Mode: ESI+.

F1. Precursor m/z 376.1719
86.0967=59 C5H12N+
148.0607=17 C5H10NO4+
149.0615=15 C9H9O2+
155.1179=15 C8H15N2O+
184.0984=13 C9H14NO3+
198.1116=22
201.1236=100 C9H17N2O3+
216.1230=95 C10H18NO4+
293.1508=27
341.1719=29
Annotation?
Ion C15H26N3O8+, likely [M+H]+ of C15H25N3O8; structure open. Retention time: 0.7 min.

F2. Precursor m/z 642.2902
130.0661=54 C9H8N+
210.0925=86 C14H12NO+
240.1040=100 C15H14NO2+
276.1245=91 C15H18NO4+
297.1463=65 C14H21N2O5+
301.1557=93 C17H21N2O3+
396.1946=56
426.2041=95
444.2163=54
606.2679=50 C29H40N3O11+ (2 H2O lost)
Best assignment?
Ion C29H44N3O13+, likely [M+H]+ of C29H43N3O13; structure open. Retention time: 3.1 min.

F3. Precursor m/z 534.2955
70.0663=8 C4H8N+
86.0974=7 C5H12N+
116.0717=11 C5H10NO2+
181.0996=7 C9H13N2O2+
183.1514=5 C10H19N2O+
209.0932=6 C10H13N2O3+
211.1467=5 C11H19N2O2+
213.1248=100 C10H17N2O3+
214.1273=14
326.2094=5 C16H28N3O4+
Identity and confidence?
Ion C26H40N5O7+, likely [M+H]+ of C26H39N5O7; structure open. Retention time: 3.1 min.

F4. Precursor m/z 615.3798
109.1029=6 C8H13+
141.0170=5
215.1833=7
253.1954=6 C19H25+
349.2963=7 C19H41O5+
365.1417=6
367.3031=17
385.3139=100 C26H41O2+
386.3182=27
403.3229=16 C26H43O3+
Which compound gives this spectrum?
Ion C32H55O11+, likely [M+H]+ of C32H54O11; structure open. Retention time: 4.7 min.

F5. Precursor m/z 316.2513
85.0298=100 C4H5O2+
86.0334=4
105.0348=20
144.1034=13 C7H14NO2+
149.0611=55
150.0642=6
155.1452=9 C10H19O+
257.1780=12 C14H25O4+ (C3H9N lost)
316.2516=27 C17H34NO4+ (precursor)
Best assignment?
[M+H]+ of C17H33NO4. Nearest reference: CAR 10:0; the fit is partial. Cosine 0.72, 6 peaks. Retention time: 5.0 min.

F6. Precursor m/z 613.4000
141.0180=7 C6H5O4+
201.1651=8 C15H21+
255.2141=9 C19H27+
337.1087=13
365.1416=17
365.3210=42
366.3305=11
383.3342=100 C27H43O+
384.3338=35
398.3202=8
Identity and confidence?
Ion C33H57O10+, likely [M+H]+ of C33H56O10; structure open. Retention time: 5.3 min.

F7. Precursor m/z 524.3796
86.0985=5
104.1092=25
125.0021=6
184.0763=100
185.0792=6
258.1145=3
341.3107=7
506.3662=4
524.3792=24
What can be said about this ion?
Unassigned. Retention time: 7.1 min.

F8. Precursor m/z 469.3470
109.1018=6 C8H13+
144.0828=7 C10H10N+
146.0604=23 C9H8NO+
159.0926=35 C10H11N2+
160.0936=9
188.0724=100 C11H10NO2+
189.0763=12
205.0996=19 C11H13N2O2+
466.5461=13
467.5395=7
Identity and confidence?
Ion C29H45N2O3+, likely [M+H]+ of C29H44N2O3; structure open. Retention time: 8.2 min.

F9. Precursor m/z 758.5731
125.0009=3
184.0746=100 C5H15NO4P+
185.0772=5
563.3879=2
617.5156=7 C39H69O5+
756.5193=4
757.0145=3
What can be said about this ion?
PC 34:2, C42H80NO8P, [M+H]+; phosphatidylcholine by its class-specific fragments. Only the total of carbons and double bonds is known. Retention time: 9.5 min.

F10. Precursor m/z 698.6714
184.0736=17
264.2680=33 C18H34N+
265.2550=19 C18H33O+
282.2825=100 C18H36NO+
283.2874=25
300.2894=28 C18H38NO2+
662.6463=21 C43H84NO3+ (2 H2O lost)
680.6597=71 C43H86NO4+ (H2O lost)
681.6642=39
698.6724=12 C43H88NO5+ (precursor)
What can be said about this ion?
Ion C43H88NO5+, likely [M+H]+ of C43H87NO5; structure open. Class: Sphingolipids. Retention time: 9.7 min.

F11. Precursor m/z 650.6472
252.2688=11 C17H34N+
253.2753=2
264.2699=100 C18H34N+
265.2722=14
282.2813=16 C18H36NO+
283.2823=5
337.1053=32
338.1082=4
632.6357=4
633.6516=3
What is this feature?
Lipid: Cer 18:1;O2/24:0 (C42H83NO3, [M+H]+). Double-bond positions are not determined. Retention time: 11.8 min.

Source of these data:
Organism: Homo sapiens
MS platform: maXis
Study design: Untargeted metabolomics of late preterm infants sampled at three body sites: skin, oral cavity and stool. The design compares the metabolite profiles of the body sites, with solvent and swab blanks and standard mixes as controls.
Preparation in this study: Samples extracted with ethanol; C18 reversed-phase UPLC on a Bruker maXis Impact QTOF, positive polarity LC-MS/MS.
Method: C18 RP-UPLC maXis Impact positive mode
Clinical group: healthy late preterm infant
Material: feces
Accession: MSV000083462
